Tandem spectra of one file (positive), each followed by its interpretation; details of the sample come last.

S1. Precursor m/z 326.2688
308.2582 100 C19H34NO2+ (H2O lost)
290.2475 13 C19H32NO+ (2 H2O lost)
278.2480 6 C18H32NO+ (CH4O2 lost)
181.1587 35 C12H21O+ (C7H15NO2 lost)
112.0760 11 C6H10NO+
110.0604 21 C6H8NO+
97.1016 8 C7H13+
95.0860 6 C7H11+
94.0656 13 C6H8N+
93.0704 6 C7H9+
83.0862 6 C6H11+
82.0657 45 C5H8N+
81.0705 8 C6H9+
80.0501 14 C5H6N+
Composition C19H36NO3+; not identified further. Confidence 0.99. RT 533 s.

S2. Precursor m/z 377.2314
377.2310 100 precursor
145.1012 30
133.1012 27
131.0857 28
121.1012 24
119.0857 32 C9H11+
117.0702 24 C9H9+
107.0859 35 C8H11+
105.0703 33 C8H9+
95.0860 47 C7H11+
93.0704 41 C7H9+
91.0547 36 C7H7+
81.0705 59 C6H9+
79.0548 34 C6H7+
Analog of 7-hydroxy-1,4a-dimethyl-9-oxo-7-propan-2-yl-2,3,4,4b,5,6,10,10a-octahydrophenanthrene-1-carboxylic acid (CC(C)C1(O)C=C2C(=O)CC3C(C)(C(=O)O)CCCC3(C)C2CC1); mass difference +42.0106, +C2H2O. 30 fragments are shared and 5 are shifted. Likely C22H32O5, observed as [M+H]+. Treat the relationship as a lead only. RT 534 s.

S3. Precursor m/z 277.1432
231.1741 9
231.1385 5 C15H19O2+ (CH2O2 lost)
203.1793 7
175.1118 7 C12H15O+ (C4H6O3 lost)
161.0961 6 C11H13O+ (C5H8O3 lost)
149.0962 5 C10H13O+ (C6H8O3 lost)
147.1169 5 C11H15+ (C5H6O4 lost)
137.0597 100 C8H9O2+ (C8H12O2 lost)
135.1169 5 C10H15+ (C6H6O4 lost)
121.1014 5
111.0444 13 C6H7O2+ (C10H14O2 lost)
109.0651 7 C7H9O+ (C9H12O3 lost)
95.0861 5 C7H11+ (C9H10O4 lost)
81.0705 14 C6H9+ (C10H12O4 lost)
Composition C16H21O4+; not identified further. Confidence 1.00. RT 536 s.

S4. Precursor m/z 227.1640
163.1482 14 C12H19+ (CH2O2 + H2O lost)
149.0959 15 C10H13O+ (C3H10O2 lost)
127.0755 14 C7H11O2+ (C6H12O lost)
111.0807 100 C7H11O+ (C6H12O2 lost)
109.1013 14 C8H13+ (C5H10O3 lost)
107.0859 24 C8H11+ (C5H12O3 lost)
99.0809 87 C6H11O+ (C7H12O2 lost)
99.0445 13 C5H7O2+ (C8H16O lost)
95.0861 18 C7H11+ (C6H12O3 lost)
93.0703 26 C7H9+ (C6H14O3 lost)
91.0548 17 C7H7+ (C6H16O3 lost)
90.9772 21
83.0861 26 C6H11+ (C7H12O3 lost)
81.0704 16 C6H9+ (C7H14O3 lost)
Composition C13H23O3+; not identified further. Confidence 1.00. RT 537 s.

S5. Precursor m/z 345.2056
345.2049 100 precursor
327.1958 27 C21H27O3+ (H2O lost)
171.1169 27 C13H15+ (C8H14O4 lost)
145.1009 27
119.0858 30 C9H11+
109.0651 39 C7H9O+
107.0857 28 C8H11+
105.0704 28 C8H9+
99.0445 45 C5H7O2+
95.0860 27 C7H11+
93.0704 36 C7H9+
91.0547 27 C7H7+
81.0705 46 C6H9+
79.0548 29 C6H7+
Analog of Tibolone (C#CC1(O)CCC2C3C(C)CC4=C(CCC(=O)C4)C3CCC21C); mass difference +31.9898, +O2. (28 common, 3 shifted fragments) Likely C21H28O4, observed as [M+H]+. The formula is firmer than the structure. RT 538 s.

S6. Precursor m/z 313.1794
313.1794 41 precursor
295.1931 33
277.1804 56
249.1850 18
231.1742 19 C16H23O+ (C4H2O2 lost)
216.1507 14 C15H20O+•
159.0915 19
137.0597 100 C8H9O2+ (C12H16O lost)
133.1014 13
111.0443 17 C6H7O2+
107.0858 16 C8H11+
95.0859 15 C7H11+
91.0547 15 C7H7+
81.0705 22 C6H9+
Composition C20H25O3+; not identified further. Confidence 0.96. RT 539 s.

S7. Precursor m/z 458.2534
440.2429 37 C26H34NO5+ (H2O lost)
382.2006 100 C23H28NO4+ (C3H8O2 lost)
289.1584 58
185.0959 21 C13H13O+
177.0908 21 C11H13O2+
167.0854 23 C13H11+
159.0804 28 C11H11O+
149.0961 65 C10H13O+
135.0805 38 C9H11O+
133.0648 32 C9H9O+
131.0856 26
120.0810 26 C8H10N+
107.0859 24 C8H11+
91.0547 71 C7H7+
Composition C26H36NO6+; not identified further. Confidence 0.99. RT 540 s.

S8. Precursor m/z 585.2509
585.2515 100 precursor
499.2155 7 C22H36NaO11+ (C4H6O2 lost)
467.1868 6
413.1782 8 C18H30NaO9+ (C8H12O4 lost)
395.1674 7 C18H28NaO8+ (C8H14O5 lost)
381.1521 14 C17H26NaO8+
327.1411 8 C14H24NaO7+
313.1254 12 C13H22NaO7+
309.1305 8 C14H22NaO6+
295.1149 23 C13H20NaO6+
281.0990 17 C12H18NaO6+
227.0889 9 C9H16NaO5+
209.0783 16 C9H14NaO4+
195.0629 16 C8H12NaO4+
Likely formula C26H42O13 ([M+Na]+, ion C26H42NaO13+). Confidence 0.97. RT 547 s.

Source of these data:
Source given for the study: environmental samples
Acquired on: Q Exactive
Method: IODA acquisition, positive mode
Material: seawater dissolved organic matter
Title: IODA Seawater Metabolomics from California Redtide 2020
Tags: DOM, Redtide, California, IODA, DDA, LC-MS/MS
